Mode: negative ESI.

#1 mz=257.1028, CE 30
[mz:59.0139 y:622 ion:C2H3O2-, mz:153.0922 y:999 ion:C9H13O2-, mz:211.0852 y:546, mz:257.1052 y:840 ion:C12H17O6- (precursor)]
Call: The ion is C12H17O6-. It comes off at 1.3 min.
Candidates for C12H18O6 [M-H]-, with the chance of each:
COC(=O)CC(CC=C(C)C)(OC(C)=O)C(=O)O (9%)
2-(2-acetyloxyethyl)cyclohexane-1,4-dicarboxylic acid, CC(=O)OCCC1CC(C(=O)O)CCC1C(=O)O (5%)
not listed (86%)

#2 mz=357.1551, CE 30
[mz:59.0139 y:999 ion:C2H3O2-, mz:87.0087 y:276 ion:C3H3O3-, mz:143.0715 y:296 ion:C7H11O3-]
Call: The ion is C17H25O8-. It comes off at 1.4 min.

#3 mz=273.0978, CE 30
[mz:59.0140 y:860 ion:C2H3O2-, mz:87.0088 y:507 ion:C3H3O3-, mz:196.1008 y:340, mz:196.2415 y:295, mz:213.0778 y:999 ion:C10H13O5-, mz:273.0994 y:676 ion:C12H17O7- (precursor)]
Call: The ion is C12H17O7-. It comes off at 1.3 min.

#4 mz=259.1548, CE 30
[mz:59.0139 y:805 ion:C2H3O2-, mz:87.0090 y:999 ion:C3H3O3-, mz:99.0455 y:239 ion:C5H7O2-, mz:112.0660 y:222, mz:200.7644 y:208, mz:241.1089 y:277, mz:259.1517 y:367]
Call: The ion is C13H23O5-. It comes off at 1.4 min.

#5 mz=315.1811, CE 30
[mz:55.9426 y:156, mz:59.0139 y:999 ion:C2H3O2-, mz:87.0087 y:350 ion:C3H3O3-, mz:315.1848 y:202 ion:C16H27O6- (precursor)]
Call: The ion is C16H27O6-. It comes off at 1.3 min.

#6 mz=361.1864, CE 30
[mz:51.0738 y:177, mz:59.0137 y:999 ion:C2H3O2-, mz:69.0962 y:204, mz:143.1084 y:227 ion:C8H15O2-, mz:301.0227 y:227]
Call: The ion is C17H29O8-. It comes off at 1.3 min.

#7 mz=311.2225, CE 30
[mz:59.0139 y:645 ion:C2H3O2-, mz:223.2077 y:470 ion:C15H27O-, mz:293.9251 y:386, mz:311.2216 y:999 ion:C18H31O4- (precursor)]
Call: The ion is C18H31O4-. It comes off at 1.3 min.

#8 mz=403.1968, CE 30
[mz:59.0138 y:999 ion:C2H3O2-, mz:87.0086 y:296 ion:C3H3O3-, mz:104.1020 y:239, mz:113.0613 y:265 ion:C6H9O2-, mz:283.8281 y:271, mz:306.8169 y:278]
Call: The ion is C19H31O9-. It comes off at 1.3 min.

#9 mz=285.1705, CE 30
[mz:59.0138 y:999 ion:C2H3O2-, mz:87.0082 y:533 ion:C3H3O3-, mz:285.1718 y:638 ion:C15H25O5- (precursor)]
Call: The ion is C15H25O5-. It comes off at 1.4 min.

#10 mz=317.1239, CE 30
[mz:57.0348 y:146 ion:C3H5O-, mz:59.0139 y:999 ion:C2H3O2-, mz:87.0090 y:270 ion:C3H3O3-, mz:97.0658 y:218 ion:C6H9O-, mz:99.0452 y:426 ion:C5H7O2-, mz:168.9986 y:162 ion:C3H5O8-, mz:234.9768 y:239, mz:235.9747 y:273, mz:263.9258 y:179, mz:273.1382 y:157]
Call: The ion is C14H21O8-. This ion alone may not settle the call. It comes off at 1.4 min.

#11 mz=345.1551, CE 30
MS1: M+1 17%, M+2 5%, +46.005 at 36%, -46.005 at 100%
[mz:59.0137 y:999 ion:C2H3O2-, mz:87.0087 y:273 ion:C3H3O3-, mz:258.7372 y:174, mz:345.1603 y:206]
Call: The ion is C16H25O8-. It comes off at 1.3 min.

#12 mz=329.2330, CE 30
[mz:57.0348 y:256 ion:C3H5O-, mz:59.0139 y:999 ion:C2H3O2-, mz:73.0296 y:247 ion:C3H5O2-, mz:87.0089 y:419 ion:C3H3O3-, mz:174.2188 y:242]
Call: The ion is C18H33O5-. It comes off at 1.3 min.

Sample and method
Organism: Caenorhabditis elegans
Instrument: Thermo Orbitrap ID-X Tribrid
Preparation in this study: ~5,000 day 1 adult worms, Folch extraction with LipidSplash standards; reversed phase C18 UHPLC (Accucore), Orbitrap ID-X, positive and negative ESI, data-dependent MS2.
Sample: method: negative mode lipidomics, C18; genotype: osm-8(dr170) ptr-23(dr180) double mutant; medium: NGM plates with OP50, 51 mM NaCl; material: whole worms (day 1 adults); time: day 1 adult
Dataset: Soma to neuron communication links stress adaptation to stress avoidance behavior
